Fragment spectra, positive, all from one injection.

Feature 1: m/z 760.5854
• 184.073 = 999 C5H15NO4P+
• 760.582 = 179 precursor
• 185.076 = 121
• 757.505 = 71
• 154.910 = 56
• 571.312 = 51
• 678.399 = 49
• 87.043 = 48
• 117.095 = 48
• 557.292 = 48
-> PC 34:1, C42H82NO8P, [M+H]+; phosphatidylcholine by its class-specific fragments. Eluted at 10.0 min.

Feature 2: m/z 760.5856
• 184.072 = 999 C5H15NO4P+
• 760.582 = 134 precursor
• 242.278 = 111
• 185.073 = 103
• 341.317 = 75
• 392.294 = 71
• 527.919 = 70
• 259.140 = 67
• 652.992 = 67
• 54.967 = 66
-> Level 3: PC 34:1 | C42H82NO8P | [M+H]+. Only the total of carbons and double bonds is known. Eluted at 8.4 min.

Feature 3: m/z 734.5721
• 184.074 = 999 C5H15NO4P+
• 377.262 = 169
• 604.293 = 112
• 362.200 = 107 C21H31O3P+•
• 133.085 = 101
• 622.970 = 98
• 185.074 = 95
• 410.860 = 93
• 598.302 = 90
• 202.023 = 88
-> Fragments are those of a phosphatidylcholine. Mass fits PC 32:0, C40H80NO8P, as [M+H]+. Eluted at 8.1 min.

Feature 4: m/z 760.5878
• 184.073 = 999 C5H15NO4P+
• 185.076 = 261
• 124.999 = 221
• 758.578 = 201
• 164.931 = 161
• 492.375 = 118
• 272.971 = 102
• 320.008 = 101
• 427.205 = 97
• 347.196 = 94 C17H32O5P+
-> phosphatidylcholine; PC 34:1; C42H82NO8P; [M+H]+. Only the total of carbons and double bonds is known. Eluted at 7.9 min.

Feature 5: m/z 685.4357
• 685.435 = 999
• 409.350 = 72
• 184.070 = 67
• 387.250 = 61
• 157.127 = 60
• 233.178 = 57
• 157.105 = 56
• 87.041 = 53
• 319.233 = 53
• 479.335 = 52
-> No confident match or formula. Eluted at 9.5 min.

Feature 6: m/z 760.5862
• 184.074 = 999 C5H15NO4P+
• 760.597 = 279
• 622.935 = 193
• 147.114 = 163
• 460.719 = 152
• 86.098 = 143
• 367.311 = 138
• 341.200 = 136 C21H27NO3+•
• 125.000 = 134 C2H6O4P+
• 148.184 = 127
-> Level 3: PC 34:1 | C42H82NO8P | [M+H]+. Eluted at 7.7 min.

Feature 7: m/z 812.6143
• 184.074 = 999 C5H15NO4P+
• 185.075 = 124
• 753.466 = 120
• 812.618 = 103 precursor
• 809.613 = 98
• 185.101 = 84
• 629.552 = 83 C41H73O4+
• 121.066 = 79
• 630.478 = 79
• 643.416 = 79
-> phosphatidylcholine; PC 38:3; C46H86NO8P; [M+H]+. Eluted at 9.0 min.

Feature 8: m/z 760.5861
• 184.072 = 999 C9H12O4+•
• 760.579 = 221 precursor
• 86.092 = 117
• 184.101 = 115
• 717.019 = 96
• 619.600 = 88 C41H79O3+
• 595.422 = 85
• 669.451 = 82
• 203.129 = 81 C10H19O4+
• 239.997 = 80
-> Lipid: PC 34:1 (C42H82NO8P, [M+H]+). Eluted at 10.0 min.

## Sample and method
Sample origin: Mus musculus
MS platform: maXis
Run details: method: extraction ethanol-water (9:1); C18 positive ESI; genotype: specific pathogen free; sex: female; extract: ethanol-water (9:1); health: healthy
Project: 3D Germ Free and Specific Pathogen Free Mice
Keywords: mouse
